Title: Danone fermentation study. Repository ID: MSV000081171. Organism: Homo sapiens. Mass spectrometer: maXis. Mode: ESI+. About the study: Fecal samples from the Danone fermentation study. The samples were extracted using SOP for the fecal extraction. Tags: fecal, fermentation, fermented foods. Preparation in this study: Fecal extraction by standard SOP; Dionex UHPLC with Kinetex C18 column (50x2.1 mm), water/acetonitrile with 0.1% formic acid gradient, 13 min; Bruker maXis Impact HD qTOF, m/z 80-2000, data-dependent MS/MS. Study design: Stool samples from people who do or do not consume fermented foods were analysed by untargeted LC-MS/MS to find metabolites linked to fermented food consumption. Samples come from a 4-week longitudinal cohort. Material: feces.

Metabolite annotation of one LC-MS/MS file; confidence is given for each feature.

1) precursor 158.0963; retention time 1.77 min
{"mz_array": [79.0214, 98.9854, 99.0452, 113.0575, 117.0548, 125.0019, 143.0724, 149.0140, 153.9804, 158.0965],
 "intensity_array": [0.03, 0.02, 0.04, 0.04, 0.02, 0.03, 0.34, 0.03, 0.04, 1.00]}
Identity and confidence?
Likely formula C11H11N ([M+H]+, ion C11H12N+). Confidence 0.99.
Candidates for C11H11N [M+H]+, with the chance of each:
- 2,6-Dimethylquinoline, Cc1ccc2nc(C)ccc2c1: 26%
- 2-ethyl-3-methylideneindole, C=C1C(CC)=Nc2ccccc21: 5%
- 7-ethenyl-3-methyl-1H-indole, C=Cc1cccc2c(C)c[nH]c12: 4%
- other: 65%
Peaks:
- 143.0724 = C10H9N+•
- 158.0965 = C11H12N+ precursor

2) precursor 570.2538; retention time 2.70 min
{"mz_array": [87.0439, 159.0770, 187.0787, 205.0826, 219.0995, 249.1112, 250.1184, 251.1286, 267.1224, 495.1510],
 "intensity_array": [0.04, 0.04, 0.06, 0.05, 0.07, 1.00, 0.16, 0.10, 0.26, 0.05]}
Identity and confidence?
Likely formula C27H36O12 ([M+NH4]+, ion C27H40NO12+). Confidence 0.98.
Candidates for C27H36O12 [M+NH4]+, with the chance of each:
- Lyoniside, COc1cc(C2c3c(cc(OC)c(O)c3OC)CC(CO)C2COC2OCC(O)C(O)C2O)cc(OC)c1O: 22%
- COc1cc(C2c3c(cc(OC)c(OC4OCC(O)C(O)C4O)c3OC)CC(CO)C2CO)cc(OC)c1O: 10%
- other: 68%
Peaks:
- 87.0439 = C4H7O2+
- 249.1112 = C14H17O4+
- 251.1286 = C14H19O4+
- 267.1224 = C14H19O5+

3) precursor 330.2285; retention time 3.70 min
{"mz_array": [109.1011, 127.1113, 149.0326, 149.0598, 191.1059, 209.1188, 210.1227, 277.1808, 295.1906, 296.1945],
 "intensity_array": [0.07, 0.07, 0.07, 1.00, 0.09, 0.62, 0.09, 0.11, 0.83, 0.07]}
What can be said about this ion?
Likely formula C17H28O5 ([M+NH4]+, ion C17H32NO5+). Confidence 0.92.
Peaks:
- 109.1011 = C8H13+
- 127.1113 = C8H15O+
- 149.0598 = C9H9O2+
- 277.1808 = C17H25O3+ (2 H2O + NH3 lost)
- 295.1906 = C17H27O4+ (H2O + NH3 lost)

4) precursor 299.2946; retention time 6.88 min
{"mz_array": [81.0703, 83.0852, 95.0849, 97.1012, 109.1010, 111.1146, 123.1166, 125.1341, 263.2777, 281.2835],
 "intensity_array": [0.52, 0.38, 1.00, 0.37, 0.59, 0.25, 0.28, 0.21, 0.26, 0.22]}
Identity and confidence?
Ion formula C19H39O2+; adduct and structure open. Confidence 1.00.
Peaks:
- 81.0703 = C6H9+
- 83.0852 = C6H11+
- 95.0849 = C7H11+
- 97.1012 = C7H13+
- 109.1010 = C8H13+
- 123.1166 = C9H15+
- 281.2835 = C19H37O+ (H2O lost)

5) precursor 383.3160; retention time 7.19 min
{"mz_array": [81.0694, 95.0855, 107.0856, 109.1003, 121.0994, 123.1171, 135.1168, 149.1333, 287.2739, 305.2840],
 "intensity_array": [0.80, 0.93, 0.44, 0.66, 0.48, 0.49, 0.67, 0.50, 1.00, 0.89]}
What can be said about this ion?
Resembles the [M+H]+ spectrum of Avocadene 2-acetate (C=CCCCCCCCCCCCC(O)CC(CO)OC(C)=O, m/z 329.2686); the precursor differs by +C4H6. That gives C23H42O4 ([M+H]+). The link is tentative.
Peaks:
- 81.0694 = C6H9+
- 95.0855 = C7H11+
- 107.0856 = C8H11+
- 109.1003 = C8H13+
- 123.1171 = C9H15+
- 135.1168 = C10H15+
- 149.1333 = C11H17+
- 287.2739 = C21H35+ (C2H8O4 lost)
- 305.2840 = C21H37O+ (C2H6O3 lost)

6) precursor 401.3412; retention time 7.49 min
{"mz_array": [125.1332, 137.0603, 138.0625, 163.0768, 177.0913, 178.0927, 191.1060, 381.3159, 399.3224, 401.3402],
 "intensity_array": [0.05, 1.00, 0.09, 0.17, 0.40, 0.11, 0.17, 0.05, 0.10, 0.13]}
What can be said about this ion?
Ion formula C27H45O2+; adduct and structure open. Class: Prenol lipids. Confidence 0.99.
Candidates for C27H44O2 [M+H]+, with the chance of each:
- CC(=CCCC1(C)CCc2cc(O)cc(C)c2O1)CCCC(C)CCCC(C)C: 30%
- other: 70%
Peaks:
- 125.1332 = C9H17+
- 137.0603 = C8H9O2+
- 177.0913 = C11H13O2+
- 191.1060 = C12H15O2+
- 401.3402 = C27H45O2+ precursor
